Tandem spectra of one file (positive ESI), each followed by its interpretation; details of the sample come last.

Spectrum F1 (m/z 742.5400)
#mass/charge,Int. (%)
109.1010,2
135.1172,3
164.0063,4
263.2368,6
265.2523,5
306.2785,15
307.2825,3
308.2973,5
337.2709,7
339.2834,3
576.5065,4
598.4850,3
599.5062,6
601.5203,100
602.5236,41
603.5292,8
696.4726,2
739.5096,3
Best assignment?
Lipid: PE 36:3 (C41H76NO8P, [M+H]+). Sum composition; the individual chains are not resolved. Eluted at 571 s.
Assigned peaks: 263.2368 = C18H31O+; 265.2523 = C18H33O+; 306.2785 = C20H36NO+; 601.5203 = C39H69O4+

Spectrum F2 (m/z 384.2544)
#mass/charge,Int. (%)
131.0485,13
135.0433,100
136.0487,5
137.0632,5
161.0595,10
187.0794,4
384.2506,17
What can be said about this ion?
Tentative: guineensine (C24H33NO3, [M+H]+), CC(C)CNC(=O)C=CC=CCCCCCCC=Cc1ccc2c(c1)OCO2, or a close isomer. The spectrum does not place double bonds or branches. Eluted at 480 s.
Assigned peaks: 131.0485 = C9H7O+; 135.0433 = C8H7O2+; 161.0595 = C10H9O2+; 384.2506 = C24H34NO3+ precursor

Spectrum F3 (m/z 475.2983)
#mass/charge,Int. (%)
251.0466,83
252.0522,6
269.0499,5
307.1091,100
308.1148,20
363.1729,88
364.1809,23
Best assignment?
C28H44O4P+; most likely C28H43O4P as [M+H]+. No structure assigned. Eluted at 497 s.
Assigned peaks: 251.0466 = C12H12O4P+; 307.1091 = C16H20O4P+; 363.1729 = C20H28O4P+; 364.1809 = C20H29O4P+•
Ranked candidates for C28H43O4P [M+H]+: bis(2,4-ditert-butylphenyl) hydrogen phosphate, CC(C)(C)c1ccc(OP(=O)(O)Oc2ccc(C(C)(C)C)cc2C(C)(C)C)c(C(C)(C)C)c1, p=0.30; bis(2,6-ditert-butylphenyl) hydrogen phosphate, CC(C)(C)c1cccc(C(C)(C)C)c1OP(=O)(O)Oc1c(C(C)(C)C)cccc1C(C)(C)C, p=0.07; CC(C)(C)CC(C)(C)c1ccc(OP(=O)(O)Oc2ccc(C(C)(C)CC(C)(C)C)cc2)cc1, p=0.04; bis(3,5-ditert-butylphenyl) hydrogen phosphate, CC(C)(C)c1cc(OP(=O)(O)Oc2cc(C(C)(C)C)cc(C(C)(C)C)c2)cc(C(C)(C)C)c1, p=0.03; none of these, p=0.56

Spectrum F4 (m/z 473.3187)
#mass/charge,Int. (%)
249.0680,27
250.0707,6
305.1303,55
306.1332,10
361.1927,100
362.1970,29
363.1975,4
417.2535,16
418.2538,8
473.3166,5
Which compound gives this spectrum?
C29H46O3P+; most likely C29H45O3P as [M+H]+. No structure assigned. Class: Benzene and substituted derivatives. Eluted at 588 s.
Assigned peaks: 305.1303 = C17H22O3P+; 361.1927 = C21H30O3P+; 417.2535 = C25H38O3P+; 473.3166 = C29H46O3P+ precursor
Ranked candidates for C29H45O3P [M+H]+: CC(C)(C)c1ccc(OP(C)(=O)Oc2ccc(C(C)(C)C)cc2C(C)(C)C)c(C(C)(C)C)c1, p=0.25; bis(2,4-ditert-butylphenyl) methyl phosphite, COP(Oc1ccc(C(C)(C)C)cc1C(C)(C)C)Oc1ccc(C(C)(C)C)cc1C(C)(C)C, p=0.14; Cc1cc(C(C)(C)C)c(OP(O)Oc2ccc(C(C)(C)C)cc2C(C)(C)C)c(C(C)(C)C)c1, p=0.11; none of these, p=0.50

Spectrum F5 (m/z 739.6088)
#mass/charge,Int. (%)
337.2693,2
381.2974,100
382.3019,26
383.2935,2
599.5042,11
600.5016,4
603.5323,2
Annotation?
The ion is C42H84NaO8+. Eluted at 548 s.

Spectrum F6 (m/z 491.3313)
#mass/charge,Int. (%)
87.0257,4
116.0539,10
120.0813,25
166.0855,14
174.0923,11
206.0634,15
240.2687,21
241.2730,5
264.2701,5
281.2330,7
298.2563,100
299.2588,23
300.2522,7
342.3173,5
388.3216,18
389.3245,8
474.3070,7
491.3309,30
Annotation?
C28H47N2O3S+; most likely C28H46N2O3S as [M+H]+. No structure assigned. Eluted at 566 s.
Assigned peaks: 87.0257 = C4H7S+; 120.0813 = C8H10N+; 166.0855 = C9H12NO2+; 206.0634 = C11H12NOS+; 240.2687 = C16H34N+; 298.2563 = C18H36NS+; 300.2522 = C17H34NO3+; 491.3309 = C28H47N2O3S+ precursor
Ranked candidates for C28H46N2O3S [M+H]+: CCCCCCCCCCCCCCCC1NC(C(=O)NC(Cc2ccccc2)C(=O)O)CS1 (in silico), p=0.19; none of these, p=0.81

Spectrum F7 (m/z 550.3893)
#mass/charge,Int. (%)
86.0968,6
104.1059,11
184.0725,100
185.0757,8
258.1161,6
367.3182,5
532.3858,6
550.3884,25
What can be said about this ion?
Level 3: LPC 20:1 | C28H56NO7P | [M+H]+. Eluted at 468 s.
Assigned peaks: 86.0968 = C5H12N+; 104.1059 = C5H14NO+; 184.0725 = C5H15NO4P+; 367.3182 = C23H43O3+; 550.3884 = C28H57NO7P+ precursor

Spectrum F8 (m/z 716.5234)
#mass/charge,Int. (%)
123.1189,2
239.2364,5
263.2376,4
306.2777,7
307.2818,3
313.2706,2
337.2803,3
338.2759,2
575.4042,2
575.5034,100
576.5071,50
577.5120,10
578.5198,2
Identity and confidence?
Level 3: PE 34:2 | C39H74NO8P | [M+H]+. Eluted at 563 s.
Assigned peaks: 239.2364 = C16H31O+; 263.2376 = C18H31O+; 306.2777 = C20H36NO+; 575.5034 = C37H67O4+

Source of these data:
Source given for the study: food fermentation metagenome
MS platform: maXis
Preparation in this study: Standard ethanol extraction; C18 reversed-phase UHPLC, Bruker maXis Impact, positive polarity data-dependent LC-MS/MS.
Food description: 14 salami sopressata style
Material: Salami_NFS
Method: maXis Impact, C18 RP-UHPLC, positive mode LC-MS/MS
Extract: ethanol
Project: GFOP - Food - Plate4 fermented
Repository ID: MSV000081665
